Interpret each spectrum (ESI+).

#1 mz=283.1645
MAIN PEAKS (> 10 %): [83.0604 [C4H7N2+], 84.0444 [C4H6NO+], 85.0285 [C4H5O2+], 101.0709 [C4H9N2O+], 109.1012 [C8H13+], 119.0855 [C9H11+], 129.0657 [C5H9N2O2+], 130.0498 [C5H8NO3+], 137.0961 [C9H13O+], 147.0763 [C5H11N2O3+], 154.1226 [C9H16NO+], 266.1382 [C14H20NO4+ (NH3 lost)], 283.1651 [precursor]]
OTHER PEAKS (≤ 10 %): [61.0401, 67.0546 [C5H7+], 91.0540 [C7H7+], 95.0854 [C7H11+], 135.0999]
Call: The ion is C14H23N2O4+. Confidence 0.99. Retention time: 3.3 min.

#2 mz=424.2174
MAIN PEAKS (> 10 %): [93.0698 [C7H9+], 107.0854 [C8H11+], 149.1324 [C11H17+], 167.1429 [C11H19O+], 177.1272 [C12H17O+], 195.1378 [C12H19O2+], 213.1483 [C12H21O3+], 231.1589 [C12H23O4+]]
OTHER PEAKS (≤ 10 %): [67.0545 [C5H7+], 69.0701 [C5H9+], 81.0699 [C6H9+], 99.0803 [C6H11O+], 111.0439 [C6H7O2+], 121.1010 [C9H13+], 135.1166 [C10H15+], 141.0181 [C6H5O4+], 150.1358, 159.1169 [C12H15+]]
Call: Likely formula C18H30O10 ([M+NH4]+, ion C18H34NO10+). Confidence 1.00. Retention time: 3.3 min.

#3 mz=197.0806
MAIN PEAKS (> 10 %): [95.0854 [C7H11+], 113.9636, 121.0283 [C7H5O2+ (C3H8O2 lost)], 122.0317, 133.1011, 151.0753 [C9H11O2+ (CH2O2 lost)], 151.1115, 152.0816, 154.0623 [C8H10O3+•], 169.0860 [C9H13O3+ (CO lost)], 182.0570 [C9H10O4+•], 197.0805 [precursor]]
OTHER PEAKS (≤ 10 %): [81.0701 [C6H9+], 111.0439 [C6H7O2+ (C4H6O2 lost)], 123.0805 [C8H11O+ (C2H2O3 lost)], 131.9744, 137.0594 [C8H9O2+ (C2H4O2 lost)], 137.1322]
Call: Likely formula C10H12O4 ([M+H]+, ion C10H13O4+). Confidence 0.91. Retention time: 3.3 min.

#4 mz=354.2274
MAIN PEAKS (> 10 %): [60.0812 [C3H10N+], 85.0284 [C4H5O2+], 93.0698 [C7H9+], 133.1010 [C10H13+], 135.0803 [C9H11O+], 151.1115 [C10H15O+], 175.1117 [C12H15O+], 193.1222 [C12H17O2+], 336.2529, 354.2273 [precursor]]
OTHER PEAKS (≤ 10 %): [91.0541 [C7H7+], 95.0491 [C6H7O+], 105.0697 [C8H9+], 107.0854 [C8H11+], 117.0698 [C9H9+], 144.1018 [C7H14NO2+], 147.1169 [C11H15+], 157.1015 [C12H13+]]
Call: [M+H]+ of CAR 12:3;O, C19H31NO5 (rule-based lipid annotation). Retention time: 3.3 min.

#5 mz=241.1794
MAIN PEAKS (> 10 %): [71.0494 [C4H7O+], 81.0699 [C6H9+], 93.0699 [C7H9+], 95.0855 [C7H11+], 107.0855 [C8H11+], 109.1011 [C8H13+], 114.0660, 121.1006 [C9H13+], 125.0958 [C8H13O+], 133.1010, 135.1166 [C10H15+], 137.0958 [C9H13O+], 162.0914, 163.1117 [C11H15O+ (C3H10O2 lost)], 187.1477 [C14H19+ (3 H2O lost)], 205.1585 [C14H21O+ (2 H2O lost)], 223.1691 [C14H23O2+ (H2O lost)], 224.1042]
Call: The ion is C14H25O3+. Confidence 0.99. Retention time: 3.4 min.

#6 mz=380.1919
MAIN PEAKS (> 10 %): [109.1010 [C8H13+], 123.1167 [C9H15+], 127.1116 [C8H15O+], 141.1274 [C9H17O+], 169.1222 [C10H17O2+], 187.1327 [C10H19O3+]]
OTHER PEAKS (≤ 10 %): [67.0545 [C5H7+], 81.0699 [C6H9+], 151.1116 [C10H15O+], 188.1357]
Call: Likely formula C16H26O9 ([M+NH4]+, ion C16H30NO9+). Confidence 0.95. Retention time: 3.4 min.

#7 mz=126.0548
MAIN PEAKS (> 10 %): [80.0496 [C5H6N+ (CH2O2 lost)], 81.0336 [C5H5O+ (CH3NO lost)], 84.0808, 84.9597, 96.0681, 97.0760, 102.9701, 108.0443 [C6H6NO+ (H2O lost)], 126.0549 [precursor]]
OTHER PEAKS (≤ 10 %): [55.0183 [C3H3O+ (C3H5NO lost)], 55.0547 [C4H7+ (C2HNO2 lost)], 71.0494 [C4H7O+ (C2HNO lost)], 84.0445 [C4H6NO+ (C2H2O lost)], 85.0396, 98.0599 [C5H8NO+ (CO lost)], 99.0441 [C5H7O2+ (HCN lost)], 109.0284 [C6H5O2+ (NH3 lost)], 120.9809]
Call: Likely formula C6H7NO2 ([M+H]+, ion C6H8NO2+). Confidence 0.91. Retention time: 3.4 min.
Candidates for C6H7NO2 [M+H]+, with the chance of each: 4-aminobenzene-1,3-diol, Nc1ccc(O)cc1O, p=0.14 | 4-Aminocatechol, Nc1ccc(O)c(O)c1, p=0.12 | 3-aminobenzene-1,2-diol, Nc1cccc(O)c1O, p=0.07 | 2-aminobenzene-1,3-diol, Nc1c(O)cccc1O, p=0.05 | aminohydroquinone, Nc1cc(O)ccc1O, p=0.04 | none of these, p=0.58

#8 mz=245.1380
MAIN PEAKS (> 10 %): [81.0699 [C6H9+], 107.0854 [C8H11+], 121.1011 [C9H13+], 127.0388 [C6H7O3+], 129.0545 [C6H9O3+], 131.0854 [C10H11+], 145.1010 [C11H13+], 149.0960 [C10H13O+ (C2H8O4 lost)], 163.0025, 163.1116 [C11H15O+ (CH6O4 lost)], 167.1066 [C10H15O2+ (C2H6O3 lost)], 170.0598, 173.0960 [C12H13O+ (H8O4 lost)], 185.1171 [C10H17O3+ (C2H4O2 lost)], 191.1064 [C12H15O2+ (3 H2O lost)], 209.1171 [C12H17O3+ (2 H2O lost)], 227.1277 [C12H19O4+ (H2O lost)]]
OTHER PEAKS (≤ 10 %): [111.0439 [C6H7O2+]]
Call: Likely formula C12H20O5 ([M+H]+, ion C12H21O5+). Confidence 0.92. Retention time: 3.4 min.
Candidates for C12H20O5 [M+H]+, with the chance of each: 6-[5-(carboxymethyl)oxolan-2-yl]hexanoic acid, O=C(O)CCCCCC1CCC(CC(=O)O)O1, p=0.11 | none of these, p=0.89

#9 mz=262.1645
MAIN PEAKS (> 10 %): [121.1010 [C9H13+], 129.0545, 149.0960 [C10H13O+], 167.1065 [C10H15O2+ (C2H9NO3 lost)], 185.1170 [C10H17O3+ (C2H7NO2 lost)], 191.1064 [C12H15O2+ (H9NO3 lost)], 203.1064, 209.1170 [C12H17O3+ (2 H2O + NH3 lost)], 227.1277 [C12H19O4+ (H2O + NH3 lost)]]
OTHER PEAKS (≤ 10 %): [81.0699 [C6H9+], 107.0854 [C8H11+], 127.0389, 131.0854 [C10H11+], 145.1008 [C11H13+], 163.1116 [C11H15O+ (CH9NO4 lost)], 173.0958, 228.1313, 245.1382]
Call: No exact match. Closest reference: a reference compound, CCCCCCC(C(=O)O)C(O)CC(=O)O ([M+NH4]+ 250.1649), shifted by +12.0000 (+C). Likely C12H20O5, observed as [M+NH4]+. The formula is firmer than the structure. Retention time: 3.4 min.

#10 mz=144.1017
MAIN PEAKS (> 10 %): [71.0494 [C4H7O+ (C3H7NO lost)], 79.0179 [C5H3O+ (C2H11NO lost)], 84.9597, 85.0284 [C4H5O2+ (C3H9N lost)], 88.0231, 98.0600 [C5H8NO+ (C2H6O lost)], 98.0963 [C6H12N+ (CH2O2 lost)], 99.0439 [C5H7O2+ (C2H7N lost)], 102.9702, 122.0191, 127.0388, 135.0074, 144.1018 [precursor]]
OTHER PEAKS (≤ 10 %): [69.0337 [C4H5O+ (C3H9NO lost)], 70.0654 [C4H8N+ (C3H6O2 lost)], 81.0336 [C5H5O+ (C2H9NO lost)], 116.9971, 126.0549]
Call: The ion is C7H14NO2+. Confidence 1.00. Retention time: 3.4 min.

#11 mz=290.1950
MAIN PEAKS (> 10 %): [71.0493 [C4H7O+], 81.0699 [C6H9+], 85.0284 [C4H5O2+], 86.0318, 93.0698 [C7H9+], 119.0855 [C9H11+], 133.1011 [C10H13+], 135.1168 [C10H15+], 144.1017 [C7H14NO2+], 149.1326 [C11H17+], 159.1160 [C12H15+], 167.0890, 177.1275 [C12H17O+], 185.0997, 195.1377 [C12H19O2+ (C2H9NO3 lost)], 213.1486 [C12H21O3+ (C2H7NO2 lost)], 227.1099, 273.1514]
Call: [M+H]+ of CAR 7:0;O, C14H27NO5 (rule-based lipid annotation). Retention time: 3.4 min.

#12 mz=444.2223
MAIN PEAKS (> 10 %): [109.0647 [C7H9O+], 137.0596 [C8H9O2+], 151.0753 [C9H11O2+], 173.1323 [C13H17+], 191.1429 [C13H19O+], 209.1536 [C13H21O2+], 247.1326 [C15H19O3+], 251.1301, 265.1432 [C15H21O4+]]
OTHER PEAKS (≤ 10 %): [85.0285 [C4H5O2+], 109.1011 [C8H13+], 127.0752 [C7H11O2+], 133.1010 [C10H13+], 135.0803 [C9H11O+], 152.0789, 161.0602 [C10H9O2+], 191.1070 [C12H15O2+], 233.1179]
Call: Likely formula C21H30O9 ([M+NH4]+, ion C21H34NO9+). Confidence 0.91. Retention time: 3.4 min.
Candidates for C21H30O9 [M+NH4]+, with the chance of each: gamma-CEHC Glc, Cc1c(OC2OC(CO)C(O)C(O)C2O)cc2c(c1C)OC(C)(CCC(=O)O)CC2, p=0.37 | none of these, p=0.63

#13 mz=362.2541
MAIN PEAKS (> 10 %): [67.0545 [C5H7+], 76.0395 [C2H6NO2+], 81.0699 [C6H9+], 93.0698 [C7H9+], 95.0854 [C7H11+], 107.0855 [C8H11+], 109.1011 [C8H13+], 121.1011 [C9H13+], 123.1166 [C9H15+], 133.1011 [C10H13+], 135.1167 [C10H15+], 215.1796 [C16H23+], 220.1329, 233.1898 [C16H25O+], 251.2000 [C16H27O2+], 280.2265 [C17H30NO2+ (CH6O4 lost)], 308.2210 [C18H30NO3+ (3 H2O lost)], 326.2318 [C18H32NO4+ (2 H2O lost)]]
Call: Likely formula C18H35NO6 ([M+H]+, ion C18H36NO6+). Confidence 0.99. Retention time: 3.4 min.
Candidates for C18H35NO6 [M+H]+, with the chance of each: O=C(O)CNC(=O)CCCCCCCC(O)C(O)CCCCCCO (in silico), p=0.16 | none of these, p=0.84

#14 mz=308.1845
MAIN PEAKS (> 10 %): [85.0284 [C4H5O2+], 147.0803 [C10H11O+], 165.0909 [C10H13O2+], 249.1117 [C14H17O4+ (C3H9N lost)], 308.1847 [precursor]]
OTHER PEAKS (≤ 10 %): [60.0811, 123.0439 [C7H7O2+]]
Call: The ion is C17H26NO4+. Confidence 1.00. Retention time: 3.4 min.

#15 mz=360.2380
MAIN PEAKS (> 10 %): [60.0811 [C3H10N+], 81.0698 [C6H9+], 85.0284 [C4H5O2+], 93.0697 [C7H9+], 95.0853 [C7H11+], 107.0855 [C8H11+], 119.0851 [C9H11+], 121.1009 [C9H13+], 135.1168 [C10H15+], 147.1166 [C11H15+], 153.1272 [C10H17O+], 171.1381 [C10H19O2+], 185.1174 [C10H17O3+], 217.1432 [C11H21O4+], 255.1590 [C14H23O4+], 301.1651 [C15H25O6+ (C3H9N lost)], 360.2375 [precursor]]
OTHER PEAKS (≤ 10 %): [69.0701 [C5H9+]]
Call: [M+H]+ of CAR 11:1;O2, C18H33NO6 (rule-based lipid annotation). Retention time: 3.4 min.

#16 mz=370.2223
MAIN PEAKS (> 10 %): [60.0812 [C3H10N+], 85.0284 [C4H5O2+], 107.0490 [C7H7O+], 145.1011 [C11H13+], 149.0961 [C10H13O+], 163.1122 [C11H15O+], 173.0959 [C12H13O+], 191.1065 [C12H15O2+], 370.2221 [precursor]]
OTHER PEAKS (≤ 10 %): [93.0697 [C7H9+], 95.0489 [C6H7O+], 97.0647 [C6H9O+], 121.1011 [C9H13+], 131.0853 [C10H11+], 135.1167 [C10H15+], 144.1016 [C7H14NO2+], 155.0853 [C12H11+], 195.1358]
Call: Fragments are those of a acylcarnitine. Mass fits CAR 12:3;O2, C19H31NO6, as [M+H]+. Retention time: 3.5 min.

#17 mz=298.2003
MAIN PEAKS (> 10 %): [60.0812 [C3H10N+], 85.0284 [C4H5O2+], 109.1011 [C8H13+], 239.1274 [C13H19O4+ (C3H9N lost)], 298.1999 [precursor]]
OTHER PEAKS (≤ 10 %): [61.0400, 93.0700, 95.0854 [C7H11+], 119.0852, 137.0961 [C9H13O+], 155.1064]
Call: Level 3: CAR 9:2 | C16H27NO4 | [M+H]+. Retention time: 3.5 min.

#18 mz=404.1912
MAIN PEAKS (> 10 %): [85.0284 [C4H5O2+], 85.0649 [C5H9O+], 93.0698 [C7H9+], 105.0699 [C8H9+], 114.0662, 119.0853 [C9H11+], 121.1012 [C9H13+], 133.1010 [C10H13+], 147.1167 [C11H15+], 149.0961 [C10H13O+], 162.1124 [C7H16NO3+], 175.1114 [C12H15O+], 192.1458, 193.1222 [C12H17O2+], 211.1326 [C12H19O3+], 217.0862 [C13H13O3+], 247.0964, 330.1452]
Call: The ion is C18H30NO9+. Confidence 0.99. Retention time: 3.5 min.

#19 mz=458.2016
MAIN PEAKS (> 10 %): [151.0753 [C9H11O2+], 247.1326 [C15H19O3+], 265.1429 [C15H21O4+]]
OTHER PEAKS (≤ 10 %): [141.0181 [C6H5O4+], 152.0786, 175.0753 [C11H11O2+], 229.1221]
Call: Likely formula C21H28O10 ([M+NH4]+, ion C21H32NO10+). Likely class: Organooxygen compounds. Confidence 1.00. Retention time: 3.5 min.
Candidates for C21H28O10 [M+NH4]+, with the chance of each: gamma-CEHC glucuronide, Cc1c(OC2OC(C(=O)O)C(O)C(O)C2O)cc2c(c1C)OC(C)(CCC(=O)O)CC2, p=0.45 | none of these, p=0.55

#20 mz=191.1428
MAIN PEAKS (> 10 %): [59.0495 [C3H7O+], 71.0494 [C4H7O+], 105.0698 [C8H9+ (C5H10O lost)], 107.0490 [C7H7O+ (C6H12 lost)], 107.0854 [C8H11+ (C5H8O lost)], 109.1011 [C8H13+ (C5H6O lost)], 117.0696 [C9H9+ (C4H10O lost)], 121.1010 [C9H13+ (C4H6O lost)], 123.0801 [C8H11O+ (C5H8 lost)], 130.0498, 131.0857 [C10H11+ (C3H8O lost)], 145.1010 [C11H13+ (C2H6O lost)], 146.0600, 163.0748, 168.9462, 173.0955, 173.1324 [C13H17+ (H2O lost)], 191.1428 [precursor]]
Call: The ion is C13H19O+. Confidence 1.00. Retention time: 3.5 min.
Candidates for C13H18O [M+H]+, with the chance of each: 4-(2,6,6-trimethylcyclohex-2-en-1-ylidene)but-3-en-2-one, CC(=O)C=C=C1C(C)=CCCC1(C)C, p=0.12 | 4-(6,6-dimethyl-2-bicyclo[3.1.1]hept-2-enyl)but-3-en-2-one, CC(=O)C=CC1=CCC2CC1C2(C)C, p=0.04 | none of these, p=0.84

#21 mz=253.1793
MAIN PEAKS (> 10 %): [71.0494 [C4H7O+], 81.0699 [C6H9+], 95.0491 [C6H7O+], 105.0698 [C8H9+], 107.0854 [C8H11+], 109.1011 [C8H13+], 119.0854 [C9H11+], 121.1011 [C9H13+], 125.0960 [C8H13O+], 135.1167 [C10H15+], 145.1010, 147.1167 [C11H15+], 153.1272 [C10H17O+], 189.1637 [C14H21+ (CH2O2 + H2O lost)], 217.1228, 217.1581 [C15H21O+ (2 H2O lost)], 220.1696, 235.1687 [C15H23O2+ (H2O lost)]]
Call: The ion is C15H25O3+. Confidence 1.00. Retention time: 3.6 min.

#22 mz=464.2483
MAIN PEAKS (> 10 %): [71.0493 [C4H7O+], 95.0490 [C6H7O+], 107.0854 [C8H11+], 109.1011 [C8H13+], 111.0803 [C7H11O+], 119.0853 [C9H11+], 121.1011 [C9H13+], 125.0960 [C8H13O+], 133.1010 [C10H13+], 135.1167 [C10H15+], 145.1010 [C11H13+], 147.1167 [C11H15+], 153.1273 [C10H17O+], 159.1169 [C12H15+], 189.1636 [C14H21+], 217.1586 [C15H21O+], 235.1691 [C15H23O2+], 253.1795 [C15H25O3+]]
Call: Likely formula C21H34O10 ([M+NH4]+, ion C21H38NO10+). Confidence 0.97. Retention time: 3.6 min.

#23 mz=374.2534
MAIN PEAKS (> 10 %): [60.0812 [C3H10N+], 85.0284 [C4H5O2+], 135.1167 [C10H15+], 153.1272 [C10H17O+], 297.1692 [C16H25O5+ (C3H11NO lost)], 374.2535 [precursor]]
OTHER PEAKS (≤ 10 %): [69.0702 [C5H9+], 79.0543 [C6H7+], 81.0698 [C6H9+], 93.0697 [C7H9+], 95.0854 [C7H11+], 97.0647 [C6H9O+], 107.0853 [C8H11+], 109.1009 [C8H13+], 127.1113 [C8H15O+], 144.1016 [C7H14NO2+], 149.1326 [C11H17+], 168.0477]
Call: [M+H]+ of CAR 12:1;O2, C19H35NO6 (rule-based lipid annotation). The places of the oxygens and of any double bond are not determined. Retention time: 3.6 min.

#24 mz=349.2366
MAIN PEAKS (> 10 %): [161.0960 [C11H13O+], 175.1120 [C12H15O+], 253.1947 [C19H25+ (C2H8O4 lost)], 271.2050 [C19H27O+ (C2H6O3 lost)], 283.2049 [C20H27O+ (CH6O3 lost)], 295.2049 [C21H27O+ (3 H2O lost)], 301.2150 [C20H29O2+ (CH4O2 lost)], 313.2149 [C21H29O2+ (2 H2O lost)], 331.2261 [C21H31O3+ (H2O lost)], 332.2285, 349.2365 [precursor]]
OTHER PEAKS (≤ 10 %): [81.0700 [C6H9+], 93.0698 [C7H9+], 95.0852 [C7H11+], 107.0853 [C8H11+], 147.1165 [C11H15+], 149.1325 [C11H17+], 272.2086]
Call: The ion is C21H33O4+. Confidence 1.00. Retention time: 3.6 min.

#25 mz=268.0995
MAIN PEAKS (> 10 %): [56.0499 [C3H6N+], 91.0542 [C7H7+ benzyl/tropylium], 104.0527 [C4H10NS+], 133.0316 [C5H9O2S+ (*C(CCSC)C(=O)O)], 150.0583 [C5H12NO2S+ (*NC(CCSC)C(=O)O)], 174.0912 [C11H12NO+ (C2H6O2S lost)], 220.0968 [C12H14NO3+ (CH4S lost)], 222.0945 [C12H16NOS+ (CH2O2 lost)]]
OTHER PEAKS (≤ 10 %): [61.0110 [C2H5S+], 86.0965, 102.0550 [C4H8NO2+], 149.0960, 165.0546, 203.1062, 207.1015]
Call: C13H17NO3S, [M+H]+, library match (level 2). SMILES CSCCC(NC(=O)Cc1ccccc1)C(=O)O. Retention time: 3.6 min.

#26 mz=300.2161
MAIN PEAKS (> 10 %): [85.0284 [C4H5O2+], 241.1429 [C13H21O4+ (C3H9N lost)], 300.2159 [precursor]]
OTHER PEAKS (≤ 10 %): [60.0811 [C3H10N+], 61.0400, 81.0700 [C6H9+], 95.0854 [C7H11+], 107.0492 [C7H7O+], 111.1167 [C8H15+], 120.0443 [C7H6NO+], 121.1010 [C9H13+], 123.1164, 133.0646, 139.1116 [C9H15O+], 147.1166, 221.0809, 259.0848, 264.1947 [C16H26NO2+ (2 H2O lost)]]
Call: Level 3: CAR 9:1 | C16H29NO4 | [M+H]+. Retention time: 3.6 min.

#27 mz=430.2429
MAIN PEAKS (> 10 %): [81.0699 [C6H9+], 93.0698 [C7H9+], 95.0854 [C7H11+], 105.0698 [C8H9+], 107.0854 [C8H11+], 109.1011 [C8H13+], 117.0697 [C9H9+], 119.0854 [C9H11+], 121.0646 [C8H9O+], 121.1010 [C9H13+], 131.0854 [C10H11+], 133.1010 [C10H13+], 145.1011 [C11H13+], 147.1167 [C11H15+], 159.1168 [C12H15+], 161.1324 [C12H17+], 173.1323 [C13H17+], 201.1635 [C15H21+]]
Call: Likely formula C21H32O8 ([M+NH4]+, ion C21H36NO8+). Confidence 0.99. Retention time: 3.6 min.

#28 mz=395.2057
MAIN PEAKS (> 10 %): [81.0699 [C6H9+], 93.0698 [C7H9+], 95.0855 [C7H11+], 105.0698 [C8H9+], 107.0855 [C8H11+], 109.1010 [C8H13+], 119.0855 [C9H11+], 121.1011 [C9H13+], 145.1011 [C11H13+], 159.1168 [C12H15+], 201.1636 [C15H21+], 219.1743 [C15H23O+]]
OTHER PEAKS (≤ 10 %): [131.0854 [C10H11+], 133.0647 [C9H9O+], 161.1324 [C12H17+], 167.1428 [C11H19O+], 173.1324 [C13H17+], 175.1484 [C13H19+]]
Call: Tentative composition C21H31O7+. Confidence 0.81. Retention time: 3.6 min.

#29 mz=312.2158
MAIN PEAKS (> 10 %): [60.0811 [C3H10N+], 85.0284 [C4H5O2+], 123.1167 [C9H15+], 253.1430 [C14H21O4+ (C3H9N lost)], 312.2159 [precursor]]
OTHER PEAKS (≤ 10 %): [67.0545 [C5H7+], 81.0699 [C6H9+], 86.0317, 93.0697 [C7H9+], 144.1019, 151.1116 [C10H15O+], 169.1222]
Call: Level 3: CAR 10:2 | C17H29NO4 | [M+H]+. Retention time: 3.7 min.

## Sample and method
Source: Homo sapiens
Mass spectrometer: Q Exactive
Preparation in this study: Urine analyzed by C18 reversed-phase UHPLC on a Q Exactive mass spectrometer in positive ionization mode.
Material: urine
Method: C18 RP-UHPLC positive mode, Q Exactive
Clinical group: type 1 diabetes
Project: SEED Grants - - Urine
Keywords: GNPS, Urine, SEED Grants, Metabolomics
